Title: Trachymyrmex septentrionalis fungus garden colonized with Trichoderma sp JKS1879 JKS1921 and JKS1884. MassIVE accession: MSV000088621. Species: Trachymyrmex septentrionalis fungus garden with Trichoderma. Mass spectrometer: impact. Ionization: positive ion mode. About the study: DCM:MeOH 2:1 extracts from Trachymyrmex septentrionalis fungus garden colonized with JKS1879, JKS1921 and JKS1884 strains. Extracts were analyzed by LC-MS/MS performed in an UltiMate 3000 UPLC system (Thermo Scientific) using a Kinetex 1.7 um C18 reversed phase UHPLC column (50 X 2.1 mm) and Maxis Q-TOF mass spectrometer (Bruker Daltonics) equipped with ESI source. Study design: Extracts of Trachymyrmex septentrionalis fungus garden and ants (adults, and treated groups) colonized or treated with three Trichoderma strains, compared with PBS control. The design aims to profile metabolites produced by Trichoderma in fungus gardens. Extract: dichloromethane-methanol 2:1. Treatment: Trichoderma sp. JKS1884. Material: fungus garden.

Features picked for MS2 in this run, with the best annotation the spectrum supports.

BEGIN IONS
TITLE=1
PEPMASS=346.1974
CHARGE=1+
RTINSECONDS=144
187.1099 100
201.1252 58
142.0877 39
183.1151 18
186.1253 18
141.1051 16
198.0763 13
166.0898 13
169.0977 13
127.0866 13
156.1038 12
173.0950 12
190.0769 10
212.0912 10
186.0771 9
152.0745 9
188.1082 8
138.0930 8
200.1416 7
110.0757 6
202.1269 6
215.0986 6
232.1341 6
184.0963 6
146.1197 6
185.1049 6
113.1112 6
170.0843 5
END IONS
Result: Ion C15H28N3O6+, likely [M+H]+ of C15H27N3O6; structure open. Confidence 0.95.
Annotated peaks: m/z 127.0866 C6H11N2O+ | m/z 138.0930 C8H12NO+ | m/z 142.0877 C7H12NO2+ | m/z 156.1038 C8H14NO2+ | m/z 169.0977 C8H13N2O2+ | m/z 173.0950 C10H11N3+• | m/z 183.1151 C9H15N2O2+ | m/z 186.0771 C8H12NO4+ | m/z 186.1253 C8H16N3O2+ | m/z 187.1099 C8H15N2O3+ | m/z 188.1082 C12H14NO+ | m/z 198.0763 C9H12NO4+ | m/z 201.1252 C9H17N2O3+ | m/z 212.0912 C10H14NO4+ | m/z 232.1341 C14H18NO2+

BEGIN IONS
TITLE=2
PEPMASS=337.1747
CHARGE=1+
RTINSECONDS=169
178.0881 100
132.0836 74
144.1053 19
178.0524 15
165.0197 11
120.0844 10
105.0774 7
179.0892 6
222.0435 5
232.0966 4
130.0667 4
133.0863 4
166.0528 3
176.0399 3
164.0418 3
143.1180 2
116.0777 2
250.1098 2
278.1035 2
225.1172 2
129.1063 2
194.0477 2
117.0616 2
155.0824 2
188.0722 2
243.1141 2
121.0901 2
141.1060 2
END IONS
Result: Ion C17H25N2O5+, likely [M+H]+ of C17H24N2O5; structure open. Confidence 0.97.
Annotated peaks: m/z 130.0667 C9H8N+ | m/z 165.0197 C8H5O4+ | m/z 178.0881 C10H12NO2+ | m/z 232.0966 C13H14NO3+
Possible structures for C17H24N2O5 [M+H]+ (probability): CC(C)CC(NC(=O)C(Cc1ccccc1)NCC(=O)O)C(=O)O: 0.49 | CC(C)CC(NC(=O)CNC(Cc1ccccc1)C(=O)O)C(=O)O (in silico): 0.05 | other: 0.46

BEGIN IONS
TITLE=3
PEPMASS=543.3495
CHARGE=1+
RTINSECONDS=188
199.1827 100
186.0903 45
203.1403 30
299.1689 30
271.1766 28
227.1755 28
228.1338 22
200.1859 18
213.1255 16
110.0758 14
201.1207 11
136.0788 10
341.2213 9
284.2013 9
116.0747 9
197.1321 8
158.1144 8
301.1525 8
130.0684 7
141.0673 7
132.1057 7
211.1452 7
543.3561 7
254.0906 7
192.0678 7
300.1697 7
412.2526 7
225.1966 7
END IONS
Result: Ion C25H47N6O7+, likely [M+H]+ of C25H46N6O7; structure open. Confidence 0.94.
Annotated peaks: m/z 141.0673 C6H9N2O2+ | m/z 192.0678 C10H10NO3+ | m/z 197.1321 C15H17+ | m/z 199.1827 C11H23N2O+ | m/z 203.1403 C9H19N2O3+ | m/z 211.1452 C11H19N2O2+ | m/z 213.1255 C10H17N2O3+ | m/z 225.1966 C13H25N2O+ | m/z 254.0906 C9H12N5O4+ | m/z 271.1766 C12H23N4O3+ | m/z 284.2013 C19H26NO+ | m/z 299.1689 C8H23N6O6+ | m/z 301.1525 C12H21N4O5+ | m/z 341.2213 C16H29N4O4+ | m/z 543.3561 C25H47N6O7+ (precursor)

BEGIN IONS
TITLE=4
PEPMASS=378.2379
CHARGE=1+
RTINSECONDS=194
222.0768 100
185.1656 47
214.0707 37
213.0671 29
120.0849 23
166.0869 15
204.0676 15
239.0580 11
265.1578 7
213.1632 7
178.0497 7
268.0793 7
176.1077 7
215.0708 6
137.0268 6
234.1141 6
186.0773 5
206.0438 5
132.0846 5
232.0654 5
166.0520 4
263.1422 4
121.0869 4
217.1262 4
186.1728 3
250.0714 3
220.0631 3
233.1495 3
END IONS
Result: Ion C20H32N3O4+, likely [M+H]+ of C20H31N3O4; structure open. Confidence 0.98.
Annotated peaks: m/z 166.0520 C8H8NO3+ | m/z 166.0869 C9H12NO2+ | m/z 176.1077 C11H14NO+ | m/z 178.0497 C9H8NO3+ | m/z 185.1656 C10H21N2O+ | m/z 186.0773 C8H12NO4+ | m/z 204.0676 C11H10NO3+ | m/z 222.0768 C11H12NO4+ | m/z 234.1141 C13H16NO3+ | m/z 263.1422 C14H19N2O3+ | m/z 265.1578 C14H21N2O3+

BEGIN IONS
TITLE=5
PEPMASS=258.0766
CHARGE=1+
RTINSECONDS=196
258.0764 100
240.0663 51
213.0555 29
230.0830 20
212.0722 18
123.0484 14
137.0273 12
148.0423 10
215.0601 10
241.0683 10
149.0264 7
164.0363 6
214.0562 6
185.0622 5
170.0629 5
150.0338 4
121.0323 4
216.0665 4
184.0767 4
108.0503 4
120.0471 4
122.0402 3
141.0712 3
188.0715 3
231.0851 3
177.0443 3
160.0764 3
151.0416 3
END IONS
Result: Ion C14H12NO4+, likely [M+H]+ of C14H11NO4; structure open. Confidence 0.98.
Annotated peaks: m/z 141.0712 C11H9+ | m/z 160.0764 C10H10NO+ (loss of C4H2O3) | m/z 164.0363 C8H6NO3+ (loss of C6H6O) | m/z 184.0767 C12H10NO+ (loss of C2H2O3) | m/z 185.0622 C12H9O2+ (loss of C2H3NO2) | m/z 188.0715 C11H10NO2+ (loss of C3H2O2) | m/z 212.0722 C13H10NO2+ (loss of CH2O2) | m/z 213.0555 C13H9O3+ (loss of CH3NO) | m/z 215.0601 C12H9NO3+• | m/z 216.0665 C12H10NO3+ (loss of C2H2O) | m/z 230.0830 C13H12NO3+ (loss of CO) | m/z 240.0663 C14H10NO3+ (loss of H2O) | m/z 258.0764 C14H12NO4+ (precursor)
Possible structures for C14H11NO4 [M+H]+ (probability): Clitocybin A, O=C1c2cc(O)cc(O)c2CN1c1ccc(O)cc1: 0.15 | other: 0.85

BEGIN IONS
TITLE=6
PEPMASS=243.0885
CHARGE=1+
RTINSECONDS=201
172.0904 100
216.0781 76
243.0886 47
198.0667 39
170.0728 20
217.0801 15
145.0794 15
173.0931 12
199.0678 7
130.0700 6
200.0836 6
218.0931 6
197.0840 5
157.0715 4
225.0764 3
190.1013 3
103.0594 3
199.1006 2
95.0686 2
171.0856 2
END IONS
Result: Putatively lumichrome (C12H10N4O2, [M+H]+): Cc1cc2nc3[nH]c(=O)[nH]c(=O)c3nc2cc1C.
Annotated peaks: m/z 170.0728 C10H8N3+ (loss of C2H3NO2) | m/z 197.0840 C11H9N4+ (loss of CH2O2) | m/z 198.0667 C11H8N3O+ (loss of CH3NO) | m/z 200.0836 C11H10N3O+ (loss of HNCO) | m/z 216.0781 C11H10N3O2+ (loss of HCN) | m/z 243.0886 C12H11N4O2+ (precursor)

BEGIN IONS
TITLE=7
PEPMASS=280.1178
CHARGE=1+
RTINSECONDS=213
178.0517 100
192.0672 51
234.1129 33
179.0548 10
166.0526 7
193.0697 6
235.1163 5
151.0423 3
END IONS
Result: Ion C14H18NO5+, likely [M+H]+ of C14H17NO5; structure open. Confidence 1.00.
Annotated peaks: m/z 178.0517 C9H8NO3+ | m/z 192.0672 C10H10NO3+ (loss of C4H8O2) | m/z 234.1129 C13H16NO3+ (loss of CH2O2)
Possible structures for C14H17NO5 [M+H]+ (probability): CC(C)CC(C(=O)O)N1Cc2c(O)cc(O)cc2C1=O (in silico): 0.22 | other: 0.78

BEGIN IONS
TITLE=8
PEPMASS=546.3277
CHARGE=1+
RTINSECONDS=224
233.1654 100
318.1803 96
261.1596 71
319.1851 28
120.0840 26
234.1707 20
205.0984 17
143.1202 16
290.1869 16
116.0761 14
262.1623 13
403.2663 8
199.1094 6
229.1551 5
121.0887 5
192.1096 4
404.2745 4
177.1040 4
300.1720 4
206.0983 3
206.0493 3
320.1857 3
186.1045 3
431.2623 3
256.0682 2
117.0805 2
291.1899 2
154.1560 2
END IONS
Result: Ion C28H44N5O6+, likely [M+H]+ of C28H43N5O6; structure open. Class: Polypeptides. Confidence 0.98.
Annotated peaks: m/z 192.1096 C5H14N5O3+ | m/z 199.1094 C9H15N2O3+ | m/z 205.0984 C11H13N2O2+ | m/z 229.1551 C11H21N2O3+ | m/z 233.1654 C14H21N2O+ | m/z 290.1869 C16H24N3O2+

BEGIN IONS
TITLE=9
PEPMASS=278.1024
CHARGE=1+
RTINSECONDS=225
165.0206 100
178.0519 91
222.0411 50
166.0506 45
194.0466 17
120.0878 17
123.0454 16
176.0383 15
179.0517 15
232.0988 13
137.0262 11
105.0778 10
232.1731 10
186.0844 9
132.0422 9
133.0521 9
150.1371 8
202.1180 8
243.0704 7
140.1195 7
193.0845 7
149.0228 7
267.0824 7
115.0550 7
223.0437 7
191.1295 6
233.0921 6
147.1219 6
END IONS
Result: Ion formula C14H16NO5+; adduct and structure open. Confidence 0.99.
Annotated peaks: m/z 115.0550 C9H7+ | m/z 123.0454 C7H7O2+ | m/z 166.0506 C8H8NO3+ | m/z 178.0519 C9H8NO3+ | m/z 194.0466 C9H8NO4+ (loss of C5H8O) | m/z 222.0411 C10H8NO5+ (loss of C4H8) | m/z 232.0988 C13H14NO3+ (loss of CH2O2)

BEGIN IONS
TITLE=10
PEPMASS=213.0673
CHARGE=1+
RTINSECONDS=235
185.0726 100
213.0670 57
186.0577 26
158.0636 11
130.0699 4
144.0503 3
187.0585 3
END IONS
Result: 2-Amino-3H-phenoxazin-3-one, C12H8N2O2, [M+H]+, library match (level 2). SMILES Nc1cc2nc3ccccc3oc-2cc1=O.
Annotated peaks: m/z 185.0726 C11H9N2O+ (loss of CO) | m/z 213.0670 C12H9N2O2+ (precursor)

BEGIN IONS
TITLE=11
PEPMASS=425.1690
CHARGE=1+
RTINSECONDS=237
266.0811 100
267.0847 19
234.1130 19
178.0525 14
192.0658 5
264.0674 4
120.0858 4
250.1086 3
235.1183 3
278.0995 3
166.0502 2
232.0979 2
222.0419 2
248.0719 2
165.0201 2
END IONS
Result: Ion C23H25N2O6+, likely [M+H]+ of C23H24N2O6; structure open. Confidence 0.94.
Annotated peaks: m/z 192.0658 C10H10NO3+ | m/z 234.1130 C13H16NO3+ | m/z 264.0674 C16H10NO3+ | m/z 266.0811 C16H12NO3+

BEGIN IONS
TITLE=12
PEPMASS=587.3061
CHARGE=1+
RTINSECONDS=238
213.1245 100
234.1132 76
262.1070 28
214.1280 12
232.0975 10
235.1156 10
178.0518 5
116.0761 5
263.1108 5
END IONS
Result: Ion formula C30H43N4O8+; adduct and structure open. This ion alone may not settle the call. Confidence 0.95.
Annotated peaks: m/z 178.0518 C9H8NO3+ | m/z 213.1245 C10H17N2O3+ | m/z 232.0975 C13H14NO3+ | m/z 234.1132 C13H16NO3+

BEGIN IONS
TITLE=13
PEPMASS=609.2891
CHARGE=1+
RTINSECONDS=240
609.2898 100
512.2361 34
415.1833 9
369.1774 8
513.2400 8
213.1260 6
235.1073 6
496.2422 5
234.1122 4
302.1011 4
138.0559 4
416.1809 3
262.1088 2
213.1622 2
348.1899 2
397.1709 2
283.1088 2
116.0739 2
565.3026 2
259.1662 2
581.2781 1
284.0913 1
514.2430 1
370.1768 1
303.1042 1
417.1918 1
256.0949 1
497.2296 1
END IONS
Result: Ion C30H42N4NaO8+, likely [M+Na]+ of C30H42N4O8; structure open. Confidence 0.94.
Annotated peaks: m/z 138.0559 C7H8NO2+ | m/z 262.1088 C14H16NO4+ | m/z 348.1899 C16H27N3NaO4+ | m/z 496.2422 C25H35N3NaO6+ | m/z 512.2361 C25H35N3NaO7+ (loss of C5H7NO) | m/z 565.3026 C29H42N4NaO6+ (loss of CO2) | m/z 609.2898 C30H42N4NaO8+ (precursor)

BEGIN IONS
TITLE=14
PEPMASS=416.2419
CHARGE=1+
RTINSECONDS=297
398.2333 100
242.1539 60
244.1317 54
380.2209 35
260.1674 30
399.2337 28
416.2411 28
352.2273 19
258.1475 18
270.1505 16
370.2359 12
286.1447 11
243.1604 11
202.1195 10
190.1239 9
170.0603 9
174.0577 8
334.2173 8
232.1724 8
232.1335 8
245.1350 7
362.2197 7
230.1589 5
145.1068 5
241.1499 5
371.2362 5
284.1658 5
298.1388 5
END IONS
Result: Ion formula C24H34NO5+; adduct and structure open. Confidence 1.00.
Annotated peaks: m/z 170.0603 C11H8NO+ | m/z 190.1239 C12H16NO+ | m/z 232.1335 C14H18NO2+ | m/z 232.1724 C15H22NO+ | m/z 242.1539 C16H20NO+ | m/z 243.1604 C13H23O4+ | m/z 260.1674 C16H22NO2+ | m/z 270.1505 C17H20NO2+ | m/z 284.1658 C18H22NO2+ | m/z 286.1447 C17H20NO3+ | m/z 334.2173 C23H28NO+ (loss of CH6O4) | m/z 352.2273 C23H30NO2+ (loss of CH2O2 + H2O) | m/z 398.2333 C24H32NO4+ (loss of H2O) | m/z 416.2411 C24H34NO5+ (precursor)

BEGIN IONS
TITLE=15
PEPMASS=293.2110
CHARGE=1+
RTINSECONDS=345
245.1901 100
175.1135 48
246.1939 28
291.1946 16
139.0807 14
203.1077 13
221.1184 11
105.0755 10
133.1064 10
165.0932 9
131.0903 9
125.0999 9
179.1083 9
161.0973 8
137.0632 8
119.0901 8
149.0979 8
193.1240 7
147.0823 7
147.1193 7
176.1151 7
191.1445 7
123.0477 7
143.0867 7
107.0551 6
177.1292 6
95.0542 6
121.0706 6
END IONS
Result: Ion formula C18H29O3+; adduct and structure open. Confidence 0.99.
Annotated peaks: m/z 143.0867 C11H11+ | m/z 147.0823 C10H11O+ | m/z 149.0979 C10H13O+ | m/z 161.0973 C11H13O+ | m/z 165.0932 C10H13O2+ | m/z 175.1135 C12H15O+ | m/z 177.1292 C12H17O+ | m/z 179.1083 C11H15O2+ | m/z 191.1445 C13H19O+ | m/z 193.1240 C12H17O2+ | m/z 221.1184 C13H17O3+ (loss of C5H12) | m/z 245.1901 C17H25O+ (loss of CH4O2)

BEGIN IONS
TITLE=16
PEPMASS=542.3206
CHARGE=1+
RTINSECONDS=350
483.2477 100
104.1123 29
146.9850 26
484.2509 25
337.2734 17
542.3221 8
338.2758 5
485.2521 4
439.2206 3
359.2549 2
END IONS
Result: Ion C26H50NNaO7P+, likely [M+Na]+ of C26H50NO7P; structure open. Confidence 0.99.
Annotated peaks: m/z 146.9850 C4H4O4P+ | m/z 483.2477 C23H41NaO7P+ (loss of C3H9N) | m/z 542.3221 C26H50NNaO7P+ (precursor)

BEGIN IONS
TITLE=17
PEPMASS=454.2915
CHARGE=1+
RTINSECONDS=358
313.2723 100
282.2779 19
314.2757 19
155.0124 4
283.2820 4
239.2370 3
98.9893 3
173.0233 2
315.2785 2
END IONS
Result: lysophosphatidylethanolamine; LPE 16:0; C21H44NO7P; [M+H]+. Branching and the place of the chain on the backbone are not determined.

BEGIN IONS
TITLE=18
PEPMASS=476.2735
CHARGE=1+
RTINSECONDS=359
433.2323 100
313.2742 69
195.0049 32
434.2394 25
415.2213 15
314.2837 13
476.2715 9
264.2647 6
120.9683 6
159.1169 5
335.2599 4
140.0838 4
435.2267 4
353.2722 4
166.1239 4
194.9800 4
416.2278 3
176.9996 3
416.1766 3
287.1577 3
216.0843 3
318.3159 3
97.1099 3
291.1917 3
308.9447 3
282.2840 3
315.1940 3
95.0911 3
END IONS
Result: [M+Na]+ of C21H44NO7P. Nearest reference: LPE 16:0; the fit is partial.
Annotated peaks: m/z 120.9683 C2H2O4P+ | m/z 313.2742 C19H37O3+ | m/z 415.2213 C19H37NaO6P+ (loss of C2H7NO) | m/z 433.2323 C19H39NaO7P+ (loss of C2H5N)

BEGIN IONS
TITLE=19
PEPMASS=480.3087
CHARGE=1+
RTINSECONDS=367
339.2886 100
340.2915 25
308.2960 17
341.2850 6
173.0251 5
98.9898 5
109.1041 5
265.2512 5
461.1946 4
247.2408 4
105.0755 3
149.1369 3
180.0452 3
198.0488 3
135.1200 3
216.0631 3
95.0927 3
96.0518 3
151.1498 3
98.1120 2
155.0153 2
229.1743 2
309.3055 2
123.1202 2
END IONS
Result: Level 3: LPE 18:1 | C23H46NO7P | [M+H]+.
Annotated peaks: m/z 308.2960 C20H38NO+ | m/z 339.2886 C21H39O3+

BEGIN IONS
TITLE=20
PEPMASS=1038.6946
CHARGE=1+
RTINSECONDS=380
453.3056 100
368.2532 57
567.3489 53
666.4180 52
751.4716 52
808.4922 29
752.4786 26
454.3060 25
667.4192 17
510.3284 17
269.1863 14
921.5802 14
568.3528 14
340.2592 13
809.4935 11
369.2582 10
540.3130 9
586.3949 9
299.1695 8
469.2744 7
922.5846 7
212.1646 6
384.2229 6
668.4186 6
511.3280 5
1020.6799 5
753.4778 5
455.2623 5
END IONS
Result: Ion C50H92N11O12+, likely [M+H]+ of C50H91N11O12; structure open. Class: Polypeptides. Confidence 0.97.
Annotated peaks: m/z 921.5802 C44H77N10O11+ | m/z 922.5846 C46H80N7O12+ | m/z 1020.6799 C50H90N11O11+ (loss of H2O)
Possible structures for C50H91N11O12 [M+H]+ (probability): CCCCCCCC(=O)NC(C)(C)C(=O)NCC(=O)NC(C(=O)NC(C)(C)C(=O)NCC(=O)NCC(=O)NC(C(=O)NC(C)(C)C(=O)NCC(=O)NC(C(=O)NC(CO)CC(C)C)C(C)CC)C(C)C)C(C)C: 0.48 | other: 0.52

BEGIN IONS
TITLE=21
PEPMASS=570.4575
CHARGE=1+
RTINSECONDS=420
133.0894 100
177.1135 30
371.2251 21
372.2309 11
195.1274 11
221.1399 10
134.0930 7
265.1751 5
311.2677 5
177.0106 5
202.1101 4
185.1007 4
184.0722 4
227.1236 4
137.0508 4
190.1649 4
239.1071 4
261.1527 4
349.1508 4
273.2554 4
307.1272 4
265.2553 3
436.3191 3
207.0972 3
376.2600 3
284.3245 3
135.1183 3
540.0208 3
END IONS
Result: Ion formula C29H64NO9+; adduct and structure open. Confidence 0.92.
Annotated peaks: m/z 177.1135 C8H17O4+ | m/z 195.1274 C11H17NO2+• | m/z 202.1101 C9H16NO4+ | m/z 221.1399 C10H21O5+

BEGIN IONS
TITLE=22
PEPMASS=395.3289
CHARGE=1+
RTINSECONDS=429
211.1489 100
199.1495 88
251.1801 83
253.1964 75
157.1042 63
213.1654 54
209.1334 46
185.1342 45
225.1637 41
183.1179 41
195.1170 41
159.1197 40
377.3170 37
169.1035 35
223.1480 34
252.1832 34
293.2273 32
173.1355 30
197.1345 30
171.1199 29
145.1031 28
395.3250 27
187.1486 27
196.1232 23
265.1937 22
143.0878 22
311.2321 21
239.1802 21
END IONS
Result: Ion formula C28H43O+; adduct and structure open. Confidence 1.00.
Annotated peaks: m/z 145.1031 C11H13+ | m/z 183.1179 C14H15+ | m/z 185.1342 C14H17+ | m/z 187.1486 C14H19+ | m/z 195.1170 C15H15+ | m/z 197.1345 C15H17+ | m/z 199.1495 C15H19+ | m/z 209.1334 C16H17+ | m/z 211.1489 C16H19+ | m/z 213.1654 C16H21+ | m/z 223.1480 C17H19+ | m/z 225.1637 C17H21+ | m/z 239.1802 C18H23+ | m/z 251.1801 C19H23+ | m/z 253.1964 C19H25+ | m/z 293.2273 C22H29+
Possible structures (probability): Cerevisterol, CC(C)C(C)C=CC(C)C1CCC2C3=CC(O)C4(O)CC(O)CCC4(C)C3CCC21C as [M+H-2H2O]+: 0.16 | ergosta-5,7,22,24(28)-tetraen-3beta-ol, C=C(C=CC(C)C1CCC2C3=CC=C4CC(O)CCC4(C)C3CCC21C)C(C)C as [M+H]+: 0.14 | 2beta,3beta,12alpha-trihydroxyergosta-7,22-diene, CC(C)C(C)C=CC(C)C1CCC2C3=CCC4CC(O)C(O)CC4(C)C3CC(O)C21C as [M+H-2H2O]+: 0.06 | other: 0.64
